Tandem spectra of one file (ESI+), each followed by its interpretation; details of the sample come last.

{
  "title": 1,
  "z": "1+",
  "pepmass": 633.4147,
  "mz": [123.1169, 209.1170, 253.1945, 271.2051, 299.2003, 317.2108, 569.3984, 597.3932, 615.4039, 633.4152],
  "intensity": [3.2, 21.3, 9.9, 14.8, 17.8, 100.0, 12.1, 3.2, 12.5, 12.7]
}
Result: Composition C40H57O6+; not identified further. Class: Prenol lipids. Observed at 5.6 min.
Peak assignments: 209.1170 = C12H17O3+ | 253.1945 = C19H25+ | 271.2051 = C19H27O+ | 299.2003 = C20H27O2+ | 317.2108 = C20H29O3+ | 569.3984 = C39H53O3+ loss of CH2O2 + H2O | 615.4039 = C40H55O5+ loss of H2O | 633.4152 = C40H57O6+ (precursor)

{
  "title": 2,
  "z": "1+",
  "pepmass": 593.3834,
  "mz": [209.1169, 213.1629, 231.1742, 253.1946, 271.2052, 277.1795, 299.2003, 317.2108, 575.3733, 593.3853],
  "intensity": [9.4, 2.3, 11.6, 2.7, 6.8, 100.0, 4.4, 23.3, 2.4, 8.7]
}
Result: Best ion formula, uncertain: C37H53O6+. Observed at 5.6 min.
Peak assignments: 209.1169 = C12H17O3+ | 231.1742 = C16H23O+ | 271.2052 = C19H27O+ | 277.1795 = C17H25O3+ | 299.2003 = C20H27O2+ | 317.2108 = C20H29O3+ | 593.3853 = C37H53O6+ (precursor)

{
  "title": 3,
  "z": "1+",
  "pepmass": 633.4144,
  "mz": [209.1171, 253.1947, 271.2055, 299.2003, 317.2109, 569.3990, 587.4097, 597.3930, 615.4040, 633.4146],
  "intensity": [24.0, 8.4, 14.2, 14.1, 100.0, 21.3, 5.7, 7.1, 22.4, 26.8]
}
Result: Composition C40H57O6+; not identified further. Class: Prenol lipids. Observed at 6.1 min.
Peak assignments: 209.1171 = C12H17O3+ | 253.1947 = C19H25+ | 271.2055 = C19H27O+ | 299.2003 = C20H27O2+ | 317.2109 = C20H29O3+ | 569.3990 = C39H53O3+ loss of CH2O2 + H2O | 587.4097 = C39H55O4+ loss of CH2O2 | 597.3930 = C40H53O4+ loss of 2 H2O | 615.4040 = C40H55O5+ loss of H2O | 633.4146 = C40H57O6+ (precursor)

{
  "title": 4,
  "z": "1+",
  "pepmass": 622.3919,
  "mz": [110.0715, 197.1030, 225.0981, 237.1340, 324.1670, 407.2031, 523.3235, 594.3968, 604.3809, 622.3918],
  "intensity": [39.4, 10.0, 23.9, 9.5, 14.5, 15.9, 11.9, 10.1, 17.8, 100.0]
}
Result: C30H52N7O7+; most likely C30H51N7O7 as [M+H]+. No structure assigned. Class: Carboxylic acids and derivatives. Observed at 6.1 min.
Peak assignments: 110.0715 = C5H8N3+ | 324.1670 = C14H22N5O4+ | 407.2031 = C18H27N6O5+ | 523.3235 = C25H43N6O6+ loss of C5H9NO | 594.3968 = C29H52N7O6+ loss of CO | 604.3809 = C30H50N7O6+ loss of H2O | 622.3918 = C30H52N7O7+ (precursor)

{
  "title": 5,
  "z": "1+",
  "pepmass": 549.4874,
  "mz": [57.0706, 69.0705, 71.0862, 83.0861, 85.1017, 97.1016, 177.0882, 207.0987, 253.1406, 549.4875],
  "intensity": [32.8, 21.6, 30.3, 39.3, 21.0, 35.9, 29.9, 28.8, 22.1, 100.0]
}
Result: Composition C35H65O4+; not identified further. Observed at 7.5 min.
Peak assignments: 57.0706 = C4H9+ | 69.0705 = C5H9+ | 71.0862 = C5H11+ | 83.0861 = C6H11+ | 85.1017 = C6H13+ | 97.1016 = C7H13+ | 549.4875 = C35H65O4+ (precursor)

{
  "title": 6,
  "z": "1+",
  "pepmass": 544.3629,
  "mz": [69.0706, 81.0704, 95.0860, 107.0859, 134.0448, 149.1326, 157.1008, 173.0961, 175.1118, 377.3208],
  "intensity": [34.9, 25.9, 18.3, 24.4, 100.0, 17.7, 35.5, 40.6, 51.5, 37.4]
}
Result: C32H50NO6+; most likely C32H49NO6 as [M+H]+. No structure assigned. Observed at 7.7 min.
Peak assignments: 69.0706 = C5H9+ | 81.0704 = C6H9+ | 95.0860 = C7H11+ | 107.0859 = C8H11+ | 134.0448 = C4H8NO4+ | 149.1326 = C11H17+ | 157.1008 = C12H13+ | 173.0961 = C12H13O+ | 175.1118 = C12H15O+ | 377.3208 = C28H41+

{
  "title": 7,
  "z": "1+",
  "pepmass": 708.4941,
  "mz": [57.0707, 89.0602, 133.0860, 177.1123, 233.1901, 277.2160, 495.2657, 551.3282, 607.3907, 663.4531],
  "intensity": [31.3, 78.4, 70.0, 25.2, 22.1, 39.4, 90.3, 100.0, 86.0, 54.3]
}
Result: Composition C36H70NO12+; not identified further. Observed at 8.1 min.
Peak assignments: 57.0707 = C4H9+ | 89.0602 = C4H9O2+ | 133.0860 = C6H13O3+ | 177.1123 = C8H17O4+ | 233.1901 = C16H25O+ | 277.2160 = C18H29O2+

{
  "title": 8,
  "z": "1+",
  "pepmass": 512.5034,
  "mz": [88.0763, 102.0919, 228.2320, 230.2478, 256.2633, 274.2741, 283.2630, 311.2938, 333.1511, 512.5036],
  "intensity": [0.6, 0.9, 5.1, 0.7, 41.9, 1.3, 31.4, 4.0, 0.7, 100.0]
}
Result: Composition C32H66NO3+; not identified further. Observed at 8.2 min.
Peak assignments: 228.2320 = C14H30NO+ | 256.2633 = C16H34NO+ | 283.2630 = C18H35O2+ | 311.2938 = C20H39O2+ | 512.5036 = C32H66NO3+ (precursor)

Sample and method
Organism or sample type: Pinus strobus
MS platform: Orbitrap Fusion
Material: flower
Setting: botanical garden, adult live plants
Dataset: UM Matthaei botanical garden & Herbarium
